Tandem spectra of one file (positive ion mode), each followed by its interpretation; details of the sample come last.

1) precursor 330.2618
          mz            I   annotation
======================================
    189.1116          100   C9H17O4+
    109.1009           77     C8H13+
    159.1164           66    C12H15+
    125.0958           64    C8H13O+
    277.2155           58  C18H29O2+
    147.1164           55    C11H15+
    311.1997           52
    161.1321           42    C12H17+
     97.1009           40     C7H13+
    107.0853           40     C8H11+
     81.0697           37      C6H9+
    133.1008           36
    145.1008           35    C11H13+
    119.0852           35     C9H11+
     95.0853           34     C7H11+
     95.0489           32     C6H7O+
    189.1629           32
    141.0543           32    C7H9O3+
    105.0697           32      C8H9+
     99.0802           30    C6H11O+
    123.0437           30    C7H7O2+
    312.2029           29
    188.1552           27
     67.0542           25      C5H7+
    221.1161           25
     71.0854           22     C5H11+
    121.1009           22
     93.0697           22      C7H9+
Annotation?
C18H36NO4+; most likely C18H32O4 as [M+NH4]+. No structure assigned. Confidence 0.92. Retention 333 s.

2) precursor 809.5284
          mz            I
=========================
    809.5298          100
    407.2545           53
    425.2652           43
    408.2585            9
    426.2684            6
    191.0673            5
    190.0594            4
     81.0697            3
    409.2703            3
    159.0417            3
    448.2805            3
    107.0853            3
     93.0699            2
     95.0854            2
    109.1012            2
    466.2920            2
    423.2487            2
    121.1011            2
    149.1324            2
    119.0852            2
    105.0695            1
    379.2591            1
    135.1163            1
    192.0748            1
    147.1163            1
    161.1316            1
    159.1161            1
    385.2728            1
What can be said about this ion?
No annotation. Retention 335 s.

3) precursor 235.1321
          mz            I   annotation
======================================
    235.1319          100 C14H19O3+ (precursor)
    159.1164           42    C12H15+
    175.1113           35   C12H15O+
    189.1269           32   C13H17O+
    157.1007           30    C12H13+
    203.1061           29  C13H15O2+
    185.0956           26   C13H13O+
    191.1425           20   C13H19O+
    147.1164           20    C11H15+
    119.0852           17     C9H11+
    193.1218           16  C12H17O2+
    176.1190           15  C12H16O+•
    161.0956           13   C11H13O+
    131.0852           13    C10H11+
    142.0773           13   C11H10+•
    207.1373           12  C13H19O2+
    105.0696           12      C8H9+
    144.0931           11   C11H12+•
    139.0386           10    C7H7O3+
    147.0801           10   C10H11O+
    133.1008           10
    217.1216           10  C14H17O2+
    179.1061            8  C11H15O2+
    123.0801            8    C8H11O+
    129.0696            6     C10H9+
    117.0695            6      C9H9+
    187.1113            5   C13H15O+
     95.0853            5     C7H11+
What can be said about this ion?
Ion formula C14H19O3+; adduct and structure open. Likely class: Pyrans. Confidence 1.00. Retention 335 s.

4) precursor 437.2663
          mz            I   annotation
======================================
    419.2565          100  C28H35O3+
    437.2662           99 C28H37O4+ (precursor)
    419.1428           95
    331.1682           76
    107.0853           70     C8H11+
    349.1787           69  C23H25O3+
    363.0794           53
    187.0750           50  C12H11O2+
     95.0853           50     C7H11+
     71.0854           42     C5H11+
    121.1009           41
    137.0594           41    C8H9O2+
     81.0697           39      C6H9+
    123.1165           38     C9H15+
    109.1010           37     C8H13+
    401.2457           36  C28H33O2+
    189.0905           31  C12H13O2+
     69.0698           29      C5H9+
    279.1374           27  C19H19O2+
    119.0853           26     C9H11+
     93.0697           25      C7H9+
     83.0853           24     C6H11+
    253.1216           24  C17H17O2+
    227.1061           24  C15H15O2+
    316.1446           24
    321.1834           24  C22H25O2+
    305.1532           24  C21H21O2+
    255.1007           23  C16H15O3+
Identity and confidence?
Ion formula C28H37O4+; adduct and structure open. Confidence 0.99. Retention 335 s.

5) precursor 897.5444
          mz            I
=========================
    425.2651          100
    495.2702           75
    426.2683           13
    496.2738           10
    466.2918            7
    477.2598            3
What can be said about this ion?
Unknown. Retention 336 s.

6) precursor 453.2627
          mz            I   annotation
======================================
    453.2624          100 C28H37O5+ (precursor)
    187.0750           55  C12H11O2+
    107.0853           54     C8H11+
    435.2500           43
    123.1165           37     C9H15+
     95.0853           35     C7H11+
     81.0697           35      C6H9+
    420.2346           34
    347.1633           33
    137.1322           33    C10H17+
    365.1732           29  C23H25O4+
     69.0698           29      C5H9+
    165.1271           29   C11H17O+
    411.1727           27
     71.0854           27     C5H11+
    121.1009           25
    109.1010           24     C8H13+
    319.1681           22  C22H23O2+
     83.0853           22     C6H11+
    135.1166           20    C10H15+
    407.2570           20  C27H35O3+
    203.1062           19  C13H15O2+
    137.0594           19    C8H9O2+
     97.1009           19     C7H13+
    119.0853           18     C9H11+
    417.2390           18
    133.1009           18
     93.0697           17      C7H9+
Which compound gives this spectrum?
Ion formula C28H37O5+; adduct and structure open. Confidence 0.99. Retention 339 s.

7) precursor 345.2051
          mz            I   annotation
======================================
    327.1946          100  C21H27O3+
    345.2053           94 C21H29O4+ (precursor)
    147.1165           85    C11H15+
    145.1008           75    C11H13+
    123.0438           70    C7H7O2+
    141.0543           58    C7H9O3+
    287.1635           48  C18H23O3+
    187.1478           48    C14H19+
     95.0489           47     C6H7O+
    309.1840           45  C21H25O2+
    159.1165           40    C12H15+
    121.1009           31
    107.0853           31     C8H11+
    221.1158           27  C13H17O3+
    105.0697           24      C8H9+
     81.0697           22      C6H9+
    205.1583           21   C14H21O+
     97.0646           21     C6H9O+
    291.1734           21   C21H23O+
    203.1428           20   C14H19O+
    281.1891           20   C20H25O+
     95.0853           18     C7H11+
    119.0853           18     C9H11+
    243.1375           17  C16H19O2+
    185.1320           16    C14H17+
    109.1009           15     C8H13+
    157.1008           15    C12H13+
    173.1320           15    C13H17+
Best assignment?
Ion formula C21H29O4+; adduct and structure open. Confidence 1.00. Retention 340 s.

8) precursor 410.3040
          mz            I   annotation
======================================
    410.3041          100 C27H40NO2+ (precursor)
    351.2671           10   C25H35O+
    147.1165            5    C11H15+
    107.0853            4     C8H11+
    105.0697            4      C8H9+
    119.0853            4     C9H11+
     95.0853            4     C7H11+
    159.1165            3    C12H15+
     93.0697            3      C7H9+
     81.0697            3      C6H9+
    145.1009            3    C11H13+
    124.0754            3   C7H10NO+
    121.1009            3
    133.1008            3
    109.1010            2     C8H13+
    154.0858            2  C8H12NO2+
    215.1428            2   C15H19O+
    352.2698            2
    173.1320            2    C13H17+
    111.0802            2    C7H11O+
    135.1165            2    C10H15+
    157.1008            2    C12H13+
    149.0958            2   C10H13O+
    161.1320            2    C12H17+
    213.1631            2    C16H21+
    199.1477            1    C15H19+
    255.2100            1    C19H27+
    215.1782            1    C16H23+
What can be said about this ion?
Ion formula C27H40NO2+; adduct and structure open. Confidence 0.93. Retention 340 s.

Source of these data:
Organism: Alternaria
Instrument: Q Exactive
Sample: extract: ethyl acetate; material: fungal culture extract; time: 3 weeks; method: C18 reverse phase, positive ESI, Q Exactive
Title: Chemical and Genetic Fungal Diversity
Keywords: LCMS, ALTERNARIA
